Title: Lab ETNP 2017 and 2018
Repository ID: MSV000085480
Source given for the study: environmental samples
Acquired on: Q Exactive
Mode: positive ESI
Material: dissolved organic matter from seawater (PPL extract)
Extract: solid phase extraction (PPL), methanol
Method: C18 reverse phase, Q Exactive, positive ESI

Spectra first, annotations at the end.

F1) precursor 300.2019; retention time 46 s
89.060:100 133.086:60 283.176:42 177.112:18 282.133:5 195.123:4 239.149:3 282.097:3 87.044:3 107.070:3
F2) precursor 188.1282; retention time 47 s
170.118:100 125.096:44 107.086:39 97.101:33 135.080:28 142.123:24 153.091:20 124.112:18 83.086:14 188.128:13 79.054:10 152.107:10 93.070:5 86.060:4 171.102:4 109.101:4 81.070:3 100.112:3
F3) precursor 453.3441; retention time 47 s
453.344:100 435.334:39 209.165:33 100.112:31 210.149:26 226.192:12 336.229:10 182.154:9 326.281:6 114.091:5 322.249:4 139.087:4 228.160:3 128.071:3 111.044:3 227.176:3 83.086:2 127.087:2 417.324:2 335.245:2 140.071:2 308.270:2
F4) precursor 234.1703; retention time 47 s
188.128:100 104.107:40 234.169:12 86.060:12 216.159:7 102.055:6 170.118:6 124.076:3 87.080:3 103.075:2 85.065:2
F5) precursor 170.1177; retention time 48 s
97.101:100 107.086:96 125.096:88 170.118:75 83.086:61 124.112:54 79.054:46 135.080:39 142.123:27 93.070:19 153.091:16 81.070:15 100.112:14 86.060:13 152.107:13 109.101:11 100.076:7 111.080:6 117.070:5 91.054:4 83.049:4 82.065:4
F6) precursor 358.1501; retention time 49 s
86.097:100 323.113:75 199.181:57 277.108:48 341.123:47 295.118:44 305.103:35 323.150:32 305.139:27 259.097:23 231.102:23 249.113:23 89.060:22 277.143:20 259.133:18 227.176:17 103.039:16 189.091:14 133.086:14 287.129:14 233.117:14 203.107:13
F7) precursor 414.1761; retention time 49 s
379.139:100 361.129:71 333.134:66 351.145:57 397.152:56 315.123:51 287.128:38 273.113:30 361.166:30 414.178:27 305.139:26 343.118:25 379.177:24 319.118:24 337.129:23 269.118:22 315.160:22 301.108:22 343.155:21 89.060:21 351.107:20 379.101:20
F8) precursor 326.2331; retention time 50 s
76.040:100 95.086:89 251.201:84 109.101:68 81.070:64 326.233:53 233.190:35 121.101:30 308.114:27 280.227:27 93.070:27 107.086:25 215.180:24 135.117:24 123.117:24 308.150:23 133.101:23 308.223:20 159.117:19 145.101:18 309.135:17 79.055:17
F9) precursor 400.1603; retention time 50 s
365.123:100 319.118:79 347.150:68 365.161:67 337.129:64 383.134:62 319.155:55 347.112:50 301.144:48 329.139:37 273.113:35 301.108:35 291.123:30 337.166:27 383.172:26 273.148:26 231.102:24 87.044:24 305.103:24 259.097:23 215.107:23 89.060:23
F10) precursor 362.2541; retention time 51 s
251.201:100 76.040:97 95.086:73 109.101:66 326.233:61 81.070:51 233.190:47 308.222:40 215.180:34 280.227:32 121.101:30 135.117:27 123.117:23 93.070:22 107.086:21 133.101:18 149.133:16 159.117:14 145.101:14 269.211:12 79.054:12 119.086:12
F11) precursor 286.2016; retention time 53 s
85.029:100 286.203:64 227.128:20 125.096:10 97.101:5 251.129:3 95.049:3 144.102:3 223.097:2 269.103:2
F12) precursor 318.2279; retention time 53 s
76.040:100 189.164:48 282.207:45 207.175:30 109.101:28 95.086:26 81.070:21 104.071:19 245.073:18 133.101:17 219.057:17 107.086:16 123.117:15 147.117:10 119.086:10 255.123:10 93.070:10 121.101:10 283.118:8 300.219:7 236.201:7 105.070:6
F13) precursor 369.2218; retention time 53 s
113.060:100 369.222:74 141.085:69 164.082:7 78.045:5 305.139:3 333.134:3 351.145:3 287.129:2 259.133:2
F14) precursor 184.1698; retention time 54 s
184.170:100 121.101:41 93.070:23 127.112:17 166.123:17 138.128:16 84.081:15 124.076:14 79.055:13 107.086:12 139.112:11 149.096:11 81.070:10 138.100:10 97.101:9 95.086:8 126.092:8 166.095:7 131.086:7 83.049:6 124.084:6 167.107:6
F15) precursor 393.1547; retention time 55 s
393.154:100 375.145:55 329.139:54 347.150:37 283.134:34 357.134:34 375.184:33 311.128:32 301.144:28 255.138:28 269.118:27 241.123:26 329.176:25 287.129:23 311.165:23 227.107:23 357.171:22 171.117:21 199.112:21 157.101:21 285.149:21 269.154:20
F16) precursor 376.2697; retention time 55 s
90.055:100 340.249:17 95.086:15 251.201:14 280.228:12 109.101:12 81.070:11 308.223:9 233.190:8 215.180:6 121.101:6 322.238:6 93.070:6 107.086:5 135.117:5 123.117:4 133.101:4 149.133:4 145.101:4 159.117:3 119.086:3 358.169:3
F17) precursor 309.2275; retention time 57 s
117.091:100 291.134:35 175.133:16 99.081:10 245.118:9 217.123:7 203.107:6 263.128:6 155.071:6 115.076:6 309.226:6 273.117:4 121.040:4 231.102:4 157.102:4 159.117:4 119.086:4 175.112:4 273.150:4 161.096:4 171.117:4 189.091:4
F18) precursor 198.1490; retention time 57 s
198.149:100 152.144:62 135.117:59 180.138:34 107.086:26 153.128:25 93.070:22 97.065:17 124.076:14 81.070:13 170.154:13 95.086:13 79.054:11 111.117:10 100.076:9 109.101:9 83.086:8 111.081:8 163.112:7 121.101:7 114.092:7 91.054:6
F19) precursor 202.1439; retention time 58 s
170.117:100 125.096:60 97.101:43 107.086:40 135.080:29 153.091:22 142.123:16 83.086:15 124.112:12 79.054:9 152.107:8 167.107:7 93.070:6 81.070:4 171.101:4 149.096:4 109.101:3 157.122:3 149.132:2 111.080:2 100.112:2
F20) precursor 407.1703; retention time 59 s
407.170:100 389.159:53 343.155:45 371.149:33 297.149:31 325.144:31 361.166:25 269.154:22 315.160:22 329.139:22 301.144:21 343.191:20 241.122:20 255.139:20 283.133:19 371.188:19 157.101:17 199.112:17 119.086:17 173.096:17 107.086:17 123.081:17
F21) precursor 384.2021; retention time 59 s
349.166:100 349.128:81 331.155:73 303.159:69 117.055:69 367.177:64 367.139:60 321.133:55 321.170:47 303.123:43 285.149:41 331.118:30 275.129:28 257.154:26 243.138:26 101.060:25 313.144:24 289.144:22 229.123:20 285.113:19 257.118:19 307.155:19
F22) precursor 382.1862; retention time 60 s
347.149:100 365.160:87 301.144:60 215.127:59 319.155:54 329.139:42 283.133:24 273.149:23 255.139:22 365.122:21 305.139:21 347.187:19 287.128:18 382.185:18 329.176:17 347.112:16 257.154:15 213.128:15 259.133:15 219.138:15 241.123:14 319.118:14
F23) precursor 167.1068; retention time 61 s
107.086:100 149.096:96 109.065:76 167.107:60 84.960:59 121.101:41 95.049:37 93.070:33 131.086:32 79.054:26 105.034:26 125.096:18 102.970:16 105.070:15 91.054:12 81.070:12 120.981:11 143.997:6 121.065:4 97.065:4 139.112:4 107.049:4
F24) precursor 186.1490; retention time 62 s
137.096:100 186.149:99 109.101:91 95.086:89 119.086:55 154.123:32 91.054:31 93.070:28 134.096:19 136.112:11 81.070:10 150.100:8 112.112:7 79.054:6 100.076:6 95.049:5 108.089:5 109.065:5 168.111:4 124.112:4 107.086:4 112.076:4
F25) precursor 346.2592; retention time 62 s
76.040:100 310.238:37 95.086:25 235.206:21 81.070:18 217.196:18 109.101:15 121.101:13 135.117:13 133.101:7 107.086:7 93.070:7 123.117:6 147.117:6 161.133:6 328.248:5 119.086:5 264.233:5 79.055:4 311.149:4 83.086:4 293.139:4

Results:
F1 (300.2019): Hexaethylene glycol, OCCOCCOCCOCCOCCOCCO; C12H26O7, [M+NH4]+. No standard was run. (p = 0.95).
Structure candidates for C12H26O7 [M+NH4]+, most likely first: Hexaethylene glycol, OCCOCCOCCOCCOCCOCCO 0.95 | something else 0.05
Assigned peaks: 283.176 = C12H27O7+ (loss of NH3) | 133.086 = C6H13O3+ (loss of C6H17NO4) | 89.060 = C4H9O2+
F2 (188.1282): The ion is C9H18NO3+. Class: Fatty Acyls. Possibly formed in the source.
Assigned peaks: 188.128 = C9H18NO3+ precursor | 171.102 = C9H15O3+ (loss of NH3) | 170.118 = C9H16NO2+ (loss of H2O) | 153.091 = C9H13O2+ (loss of H2O + NH3) | 152.107 = C9H14NO+ (loss of 2 H2O) | 142.123 = C8H16NO+ (loss of CH2O2) | 135.080 = C9H11O+ (loss of 2 H2O + NH3) | 125.096 = C8H13O+ (loss of CH5NO2) | 124.112 = C8H14N+ (loss of CH2O2 + H2O) | 107.086 = C8H11+ (loss of CH7NO3) | 97.101 = C7H13+ (loss of C2H5NO3) | 93.070 = C7H9+ (loss of C2H9NO3) | 86.060 = C4H8NO+ (loss of C5H10O2) | 83.086 = C6H11+ (loss of C3H7NO3) | 79.054 = C6H7+ (loss of C3H11NO3)
F3 (453.3441): The ion is C24H45N4O4+.
Assigned peaks: 453.344 = C24H45N4O4+ precursor | 435.334 = C24H43N4O3+ (loss of H2O) | 417.324 = C24H41N4O2+ (loss of 2 H2O) | 336.229 = C18H30N3O3+ (loss of C6H15NO) | 335.245 = C18H31N4O2+ (loss of C6H14O2) | 326.281 = C18H36N3O2+ (loss of C6H9NO2) | 322.249 = C18H32N3O2+ (loss of C6H13NO2) | 228.160 = C12H22NO3+ | 227.176 = C12H23N2O2+ | 226.192 = C12H24N3O+ | 210.149 = C12H20NO2+ | 209.165 = C12H21N2O+ | 182.154 = C11H20NO+ | 139.087 = C7H11N2O+ | 128.071 = C6H10NO2+ | 127.087 = C6H11N2O+ | 114.091 = C6H12NO+ | 111.044 = C6H7O2+ | 100.112 = C6H14N+ | 83.086 = C6H11+
F4 (234.1703): The ion is C11H24NO4+. (p = 1.00).
Assigned peaks: 234.169 = C11H24NO4+ precursor | 216.159 = C11H22NO3+ (loss of H2O) | 188.128 = C9H18NO3+ (loss of C2H6O) | 170.118 = C9H16NO2+ (loss of C2H8O2) | 104.107 = C5H14NO+ (loss of C6H10O3) | 102.055 = C4H8NO2+ (loss of C7H16O2) | 86.060 = C4H8NO+ (loss of C7H16O3)
F5 (170.1177): The ion is C9H16NO2+. (p = 1.00) May be an in-source fragment of F2.
Assigned peaks: 170.118 = C9H16NO2+ precursor | 153.091 = C9H13O2+ (loss of NH3) | 152.107 = C9H14NO+ (loss of H2O) | 142.123 = C8H16NO+ (loss of CO) | 135.080 = C9H11O+ (loss of H2O + NH3) | 125.096 = C8H13O+ (loss of CH3NO) | 124.112 = C8H14N+ (loss of CH2O2) | 117.070 = C9H9+ (loss of 2 H2O + NH3) | 111.080 = C7H11O+ (loss of C2H5NO) | 109.101 = C8H13+ (loss of CH3NO2) | 107.086 = C8H11+ (loss of CH5NO2) | 100.112 = C6H14N+ (loss of C3H2O2) | 100.076 = C5H10NO+ (loss of C4H6O) | 97.101 = C7H13+ (loss of C2H3NO2) | 93.070 = C7H9+ (loss of C2H7NO2) | 91.054 = C7H7+ (loss of C2H9NO2) | 86.060 = C4H8NO+ (loss of C5H8O) | 83.086 = C6H11+ (loss of C3H5NO2) | 81.070 = C6H9+ (loss of C3H7NO2) | 79.054 = C6H7+ (loss of C3H9NO2)
F6 (358.1501): The ion is C16H24NO8+.
Assigned peaks: 341.123 = C16H21O8+ (loss of NH3) | 323.113 = C16H19O7+ (loss of H2O + NH3) | 305.103 = C16H17O6+ (loss of 2 H2O + NH3) | 295.118 = C15H19O6+ (loss of CH5NO2) | 277.108 = C15H17O5+ (loss of CH7NO3) | 259.097 = C15H15O4+ (loss of CH9NO4) | 249.113 = C14H17O4+ (loss of C2H7NO4) | 233.117 = C14H17O3+ (loss of C2H7NO5) | 231.102 = C14H15O3+ (loss of C2H9NO5) | 203.107 = C13H15O2+ (loss of C3H9NO6) | 189.091 = C12H13O2+ (loss of C4H11NO6) | 133.086 = C6H13O3+ | 103.039 = C4H7O3+ | 89.060 = C4H9O2+
F7 (414.1761): Ion C19H28NO9+, likely [M+NH4]+ of C19H24O9; structure open.
Assigned peaks: 414.178 = C19H28NO9+ precursor | 379.139 = C19H23O8+ (loss of H2O + NH3) | 361.129 = C19H21O7+ (loss of 2 H2O + NH3) | 351.145 = C18H23O7+ (loss of CH5NO2) | 351.107 = C17H19O8+ (loss of C2H9NO) | 343.118 = C19H19O6+ (loss of H9NO3) | 337.129 = C17H21O7+ (loss of C2H7NO2) | 333.134 = C18H21O6+ (loss of CH7NO3) | 319.118 = C17H19O6+ (loss of C2H9NO3) | 315.123 = C18H19O5+ (loss of CH9NO4) | 305.139 = C17H21O5+ (loss of C2H7NO4) | 301.108 = C17H17O5+ (loss of C2H11NO4) | 287.128 = C17H19O4+ (loss of C2H9NO5) | 273.113 = C16H17O4+ (loss of C3H11NO5) | 269.118 = C17H17O3+ (loss of C2H11NO6) | 89.060 = C4H9O2+
F8 (326.2331): The ion is C18H32NO4+. (p = 0.99) May be an in-source fragment of F10.
Assigned peaks: 326.233 = C18H32NO4+ precursor | 308.223 = C18H30NO3+ (loss of H2O) | 280.227 = C17H30NO2+ (loss of CH2O2) | 251.201 = C16H27O2+ (loss of C2H5NO2) | 233.190 = C16H25O+ (loss of C2H7NO3) | 215.180 = C16H23+ (loss of C2H9NO4) | 159.117 = C12H15+ (loss of C6H17NO4) | 145.101 = C11H13+ (loss of C7H19NO4) | 135.117 = C10H15+ (loss of C8H17NO4) | 133.101 = C10H13+ (loss of C8H19NO4) | 123.117 = C9H15+ | 109.101 = C8H13+ | 107.086 = C8H11+ | 95.086 = C7H11+ | 93.070 = C7H9+ | 81.070 = C6H9+ | 79.055 = C6H7+ | 76.040 = C2H6NO2+
F9 (400.1603): Ion C18H26NO9+, likely [M+NH4]+ of C18H22O9; structure open. (p = 0.96).
Assigned peaks: 383.134 = C18H23O9+ (loss of NH3) | 365.123 = C18H21O8+ (loss of H2O + NH3) | 347.112 = C18H19O7+ (loss of 2 H2O + NH3) | 337.129 = C17H21O7+ (loss of CH5NO2) | 319.118 = C17H19O6+ (loss of CH7NO3) | 305.103 = C16H17O6+ (loss of C2H9NO3) | 301.108 = C17H17O5+ (loss of CH9NO4) | 291.123 = C16H19O5+ (loss of C2H7NO4) | 273.148 = C17H21O3+ (loss of CH5NO6) | 273.113 = C16H17O4+ (loss of C2H9NO5) | 259.097 = C15H15O4+ (loss of C3H11NO5) | 231.102 = C14H15O3+ (loss of C4H11NO6) | 215.107 = C14H15O2+ (loss of C4H11NO7) | 89.060 = C4H9O2+ | 87.044 = C4H7O2+
F10 (362.2541): Ion C18H36NO6+, likely [M+H]+ of C18H35NO6; structure open. (p = 0.99).
Structure candidates for C18H35NO6 [M+H]+, most likely first: O=C(O)CNC(=O)CCCCCCCC(O)C(O)CCCCCCO (in silico) 0.16 | something else 0.84
Assigned peaks: 326.233 = C18H32NO4+ (loss of 2 H2O) | 308.222 = C18H30NO3+ (loss of 3 H2O) | 280.227 = C17H30NO2+ (loss of CH6O4) | 269.211 = C16H29O3+ (loss of C2H7NO3) | 251.201 = C16H27O2+ (loss of C2H9NO4) | 233.190 = C16H25O+ (loss of C2H11NO5) | 215.180 = C16H23+ (loss of C2H13NO6) | 159.117 = C12H15+ | 149.133 = C11H17+ | 145.101 = C11H13+ | 135.117 = C10H15+ | 133.101 = C10H13+ | 123.117 = C9H15+ | 119.086 = C9H11+ | 109.101 = C8H13+ | 107.086 = C8H11+ | 95.086 = C7H11+ | 93.070 = C7H9+ | 81.070 = C6H9+ | 79.054 = C6H7+ | 76.040 = C2H6NO2+
F11 (286.2016): The ion is C15H28NO4+. Class: Fatty Acyls. (p = 1.00).
Assigned peaks: 286.203 = C15H28NO4+ precursor | 227.128 = C12H19O4+ (loss of C3H9N) | 125.096 = C8H13O+ (loss of C7H15NO3) | 97.101 = C7H13+ (loss of C8H15NO4) | 85.029 = C4H5O2+
F12 (318.2279): Ion C16H32NO5+, likely [M+H]+ of C16H31NO5; structure open. (p = 0.96).
Assigned peaks: 282.207 = C16H28NO3+ (loss of 2 H2O) | 236.201 = C15H26NO+ (loss of CH6O4) | 207.175 = C14H23O+ (loss of C2H9NO4) | 189.164 = C14H21+ (loss of C2H11NO5) | 147.117 = C11H15+ (loss of C5H17NO5) | 133.101 = C10H13+ (loss of C6H19NO5) | 123.117 = C9H15+ (loss of C7H17NO5) | 119.086 = C9H11+ (loss of C7H21NO5) | 109.101 = C8H13+ | 107.086 = C8H11+ | 105.070 = C8H9+ | 104.071 = C4H10NO2+ | 95.086 = C7H11+ | 93.070 = C7H9+ | 81.070 = C6H9+ | 76.040 = C2H6NO2+
F13 (369.2218): No confident match or formula.
F14 (184.1698): The ion is C11H22NO+. (p = 0.96).
Assigned peaks: 184.170 = C11H22NO+ precursor | 139.112 = C9H15O+ (loss of C2H7N) | 138.128 = C9H16N+ (loss of C2H6O) | 127.112 = C8H15O+ (loss of C3H7N) | 126.092 = C7H12NO+ (loss of C4H10) | 107.086 = C8H11+ (loss of C3H11NO) | 97.101 = C7H13+ (loss of C4H9NO) | 95.086 = C7H11+ (loss of C4H11NO) | 93.070 = C7H9+ (loss of C4H13NO) | 84.081 = C5H10N+ (loss of C6H12O) | 83.049 = C5H7O+ (loss of C6H15N) | 81.070 = C6H9+ (loss of C5H13NO) | 79.055 = C6H7+ (loss of C5H15NO)
F15 (393.1547): The ion is C20H25O8+.
Assigned peaks: 393.154 = C20H25O8+ precursor | 375.145 = C20H23O7+ (loss of H2O) | 357.134 = C20H21O6+ (loss of 2 H2O) | 347.150 = C19H23O6+ (loss of CH2O2) | 329.139 = C19H21O5+ (loss of CH2O2 + H2O) | 311.128 = C19H19O4+ (loss of CH6O4) | 301.144 = C18H21O4+ (loss of C2H4O4) | 287.129 = C17H19O4+ (loss of C3H6O4) | 285.149 = C18H21O3+ (loss of C2H4O5) | 283.134 = C18H19O3+ (loss of C2H6O5) | 269.154 = C18H21O2+ (loss of C2H4O6) | 269.118 = C17H17O3+ (loss of C3H8O5) | 255.138 = C17H19O2+ (loss of C3H6O6) | 241.123 = C16H17O2+ (loss of C4H8O6) | 227.107 = C15H15O2+ (loss of C5H10O6) | 199.112 = C14H15O+ (loss of C6H10O7) | 171.117 = C13H15+ | 157.101 = C12H13+
F16 (376.2697): Ion C19H38NO6+, likely [M+H]+ of C19H37NO6; structure open.
Assigned peaks: 340.249 = C19H34NO4+ (loss of 2 H2O) | 322.238 = C19H32NO3+ (loss of 3 H2O) | 308.223 = C18H30NO3+ (loss of CH8O3) | 280.228 = C17H30NO2+ (loss of C2H8O4) | 251.201 = C16H27O2+ (loss of C3H11NO4) | 233.190 = C16H25O+ (loss of C3H13NO5) | 215.180 = C16H23+ (loss of C3H15NO6) | 135.117 = C10H15+ | 133.101 = C10H13+ | 123.117 = C9H15+ | 109.101 = C8H13+ | 107.086 = C8H11+ | 95.086 = C7H11+ | 93.070 = C7H9+ | 90.055 = C3H8NO2+ | 81.070 = C6H9+
F17 (309.2275): Ion C15H33O6+, likely [M+H]+ of C15H32O6; structure open.
Assigned peaks: 309.226 = C15H33O6+ precursor | 175.133 = C9H19O3+ (loss of C6H14O3) | 155.071 = C8H11O3+ (loss of C7H22O3) | 117.091 = C6H13O2+ (loss of C9H20O4) | 115.076 = C6H11O2+ (loss of C9H22O4) | 99.081 = C6H11O+
F18 (198.1490): The ion is C11H20NO2+.
Assigned peaks: 198.149 = C11H20NO2+ precursor | 180.138 = C11H18NO+ (loss of H2O) | 170.154 = C10H20NO+ (loss of CO) | 163.112 = C11H15O+ (loss of H2O + NH3) | 153.128 = C10H17O+ (loss of CH3NO) | 152.144 = C10H18N+ (loss of CH2O2) | 135.117 = C10H15+ (loss of CH5NO2) | 124.076 = C7H10NO+ (loss of C4H10O) | 114.092 = C6H12NO+ (loss of C5H8O) | 111.117 = C8H15+ (loss of C3H5NO2) | 111.081 = C7H11O+ (loss of C4H9NO) | 109.101 = C8H13+ (loss of C3H7NO2) | 107.086 = C8H11+ (loss of C3H9NO2) | 100.076 = C5H10NO+ (loss of C6H10O) | 97.065 = C6H9O+ (loss of C5H11NO) | 95.086 = C7H11+ (loss of C4H9NO2) | 93.070 = C7H9+ (loss of C4H11NO2) | 91.054 = C7H7+ (loss of C4H13NO2) | 83.086 = C6H11+ (loss of C5H9NO2) | 81.070 = C6H9+ (loss of C5H11NO2) | 79.054 = C6H7+ (loss of C5H13NO2)
F19 (202.1439): The ion is C10H20NO3+. Class: Fatty Acyls.
Assigned peaks: 171.101 = C9H15O3+ (loss of CH5N) | 170.117 = C9H16NO2+ (loss of CH4O) | 167.107 = C10H15O2+ (loss of H2O + NH3) | 153.091 = C9H13O2+ (loss of CH7NO) | 152.107 = C9H14NO+ (loss of CH6O2) | 142.123 = C8H16NO+ (loss of C2H4O2) | 135.080 = C9H11O+ (loss of CH9NO2) | 125.096 = C8H13O+ (loss of C2H7NO2) | 124.112 = C8H14N+ (loss of C2H6O3) | 107.086 = C8H11+ (loss of C2H9NO3) | 97.101 = C7H13+ (loss of C3H7NO3) | 93.070 = C7H9+ (loss of C3H11NO3) | 83.086 = C6H11+ (loss of C4H9NO3) | 81.070 = C6H9+ (loss of C4H11NO3) | 79.054 = C6H7+ (loss of C4H13NO3)
F20 (407.1703): Ion C21H27O8+, likely [M+H]+ of C21H26O8; structure open.
Assigned peaks: 407.170 = C21H27O8+ precursor | 389.159 = C21H25O7+ (loss of H2O) | 371.149 = C21H23O6+ (loss of 2 H2O) | 361.166 = C20H25O6+ (loss of CH2O2) | 343.155 = C20H23O5+ (loss of CH2O2 + H2O) | 329.139 = C19H21O5+ (loss of C2H6O3) | 325.144 = C20H21O4+ (loss of CH6O4) | 315.160 = C19H23O4+ (loss of C2H4O4) | 301.144 = C18H21O4+ (loss of C3H6O4) | 297.149 = C19H21O3+ (loss of C2H6O5) | 283.133 = C18H19O3+ (loss of C3H8O5) | 269.154 = C18H21O2+ (loss of C3H6O6) | 241.122 = C16H17O2+ (loss of C5H10O6) | 199.112 = C14H15O+ | 173.096 = C12H13O+ | 157.101 = C12H13+ | 123.081 = C8H11O+ | 119.086 = C9H11+ | 107.086 = C8H11+
F21 (384.2021): Ion C19H30NO7+, likely [M+NH4]+ of C19H26O7; structure open. (p = 0.97).
Assigned peaks: 367.177 = C19H27O7+ (loss of NH3) | 349.166 = C19H25O6+ (loss of H2O + NH3) | 331.155 = C19H23O5+ (loss of 2 H2O + NH3) | 321.170 = C18H25O5+ (loss of CH5NO2) | 321.133 = C17H21O6+ (loss of C2H9NO) | 313.144 = C19H21O4+ (loss of H9NO3) | 307.155 = C17H23O5+ (loss of C2H7NO2) | 303.159 = C18H23O4+ (loss of CH7NO3) | 303.123 = C17H19O5+ (loss of C2H11NO2) | 289.144 = C17H21O4+ (loss of C2H9NO3) | 285.149 = C18H21O3+ (loss of CH9NO4) | 285.113 = C17H17O4+ (loss of C2H13NO3) | 275.129 = C16H19O4+ (loss of C3H11NO3) | 257.154 = C17H21O2+ (loss of C2H9NO5) | 257.118 = C16H17O3+ (loss of C3H13NO4) | 243.138 = C16H19O2+ (loss of C3H11NO5) | 117.055 = C5H9O3+ | 101.060 = C5H9O2+
F22 (382.1862): Ion C19H28NO7+, likely [M+NH4]+ of C19H24O7; structure open.
Assigned peaks: 382.185 = C19H28NO7+ precursor | 365.160 = C19H25O7+ (loss of NH3) | 347.149 = C19H23O6+ (loss of H2O + NH3) | 329.139 = C19H21O5+ (loss of 2 H2O + NH3) | 319.155 = C18H23O5+ (loss of CH5NO2) | 319.118 = C17H19O6+ (loss of C2H9NO) | 305.139 = C17H21O5+ (loss of C2H7NO2) | 301.144 = C18H21O4+ (loss of CH7NO3) | 287.128 = C17H19O4+ (loss of C2H9NO3) | 283.133 = C18H19O3+ (loss of CH9NO4) | 273.149 = C17H21O3+ (loss of C2H7NO4) | 259.133 = C16H19O3+ (loss of C3H9NO4) | 257.154 = C17H21O2+ (loss of C2H7NO5) | 255.139 = C17H19O2+ (loss of C2H9NO5) | 241.123 = C16H17O2+ (loss of C3H11NO5) | 219.138 = C14H19O2+ (loss of C5H9NO5) | 215.127 = C11H19O4+ (loss of C8H9NO3) | 213.128 = C15H17O+ (loss of C4H11NO6)
F23 (167.1068): The ion is C10H15O2+. (p = 1.00).
Assigned peaks: 167.107 = C10H15O2+ precursor | 149.096 = C10H13O+ (loss of H2O) | 131.086 = C10H11+ (loss of 2 H2O) | 125.096 = C8H13O+ (loss of C2H2O) | 121.065 = C8H9O+ (loss of C2H6O) | 109.065 = C7H9O+ (loss of C3H6O) | 107.086 = C8H11+ (loss of C2H4O2) | 105.070 = C8H9+ (loss of C2H6O2) | 105.034 = C7H5O+ (loss of C3H10O) | 95.049 = C6H7O+ (loss of C4H8O) | 93.070 = C7H9+ (loss of C3H6O2) | 91.054 = C7H7+ (loss of C3H8O2) | 81.070 = C6H9+ (loss of C4H6O2) | 79.054 = C6H7+ (loss of C4H8O2)
F24 (186.1490): The ion is C10H20NO2+. (p = 1.00).
Assigned peaks: 186.149 = C10H20NO2+ precursor | 154.123 = C9H16NO+ (loss of CH4O) | 137.096 = C9H13O+ (loss of CH7NO) | 136.112 = C9H14N+ (loss of CH6O2) | 134.096 = C9H12N+ (loss of CH8O2) | 119.086 = C9H11+ (loss of CH9NO2) | 112.112 = C7H14N+ (loss of C3H6O2) | 109.101 = C8H13+ (loss of C2H7NO2) | 109.065 = C7H9O+ (loss of C3H11NO) | 100.076 = C5H10NO+ (loss of C5H10O) | 95.086 = C7H11+ (loss of C3H9NO2) | 95.049 = C6H7O+ (loss of C4H13NO) | 93.070 = C7H9+ (loss of C3H11NO2) | 91.054 = C7H7+ (loss of C3H13NO2) | 81.070 = C6H9+ (loss of C4H11NO2) | 79.054 = C6H7+ (loss of C4H13NO2)
F25 (346.2592): Ion C18H36NO5+, likely [M+H]+ of C18H35NO5; structure open. (p = 0.98).
Assigned peaks: 328.248 = C18H34NO4+ (loss of H2O) | 310.238 = C18H32NO3+ (loss of 2 H2O) | 264.233 = C17H30NO+ (loss of CH6O4) | 235.206 = C16H27O+ (loss of C2H9NO4) | 217.196 = C16H25+ (loss of C2H11NO5) | 161.133 = C12H17+ (loss of C6H19NO5) | 147.117 = C11H15+ (loss of C7H21NO5) | 135.117 = C10H15+ | 133.101 = C10H13+ | 123.117 = C9H15+ | 119.086 = C9H11+ | 109.101 = C8H13+ | 107.086 = C8H11+ | 95.086 = C7H11+ | 93.070 = C7H9+ | 81.070 = C6H9+ | 79.055 = C6H7+ | 76.040 = C2H6NO2+
